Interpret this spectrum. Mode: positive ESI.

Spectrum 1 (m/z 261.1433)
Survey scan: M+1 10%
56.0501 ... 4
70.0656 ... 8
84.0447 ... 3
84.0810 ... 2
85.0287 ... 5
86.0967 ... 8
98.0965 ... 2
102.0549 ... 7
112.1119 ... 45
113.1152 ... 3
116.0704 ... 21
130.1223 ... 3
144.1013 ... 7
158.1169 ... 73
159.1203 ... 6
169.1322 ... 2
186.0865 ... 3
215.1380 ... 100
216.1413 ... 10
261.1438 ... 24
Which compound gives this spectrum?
Likely formula C11H20N2O5 ([M+H]+, ion C11H21N2O5+). Class: Carboxylic acids and derivatives. Estimated probability 1.00. Observed at 8.1 min. CE 30.
Chance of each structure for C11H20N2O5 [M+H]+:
  CC(C)CC(NC(C)C(=O)NCC(=O)O)C(=O)O (in silico), p=16%
  CC(C)CC(NC(C)C(=O)O)C(=O)NCC(=O)O (in silico), p=4%
  other, p=80%
Annotated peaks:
  261.1438 C11H21N2O5+ (precursor)
  215.1380 C10H19N2O3+
  158.1169 C8H16NO2+
  144.1013 C7H14NO2+
  116.0704 C5H10NO2+
  112.1119 C7H14N+
  102.0549 C4H8NO2+
  86.0967 C5H12N+
  85.0287 C4H5O2+
  70.0656 C4H8N+

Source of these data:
Organism: Homo sapiens
This injection: material: colorectal cancer cells; treatment: nicotinamide 10 mM for 6 h, then pyruvate deprivation; method: positive mode, HSS T3 reversed phase; genotype: SIRT3 knockdown (shSIRT3); time: 72 h pyruvate deprivation; strain: RKO
Project: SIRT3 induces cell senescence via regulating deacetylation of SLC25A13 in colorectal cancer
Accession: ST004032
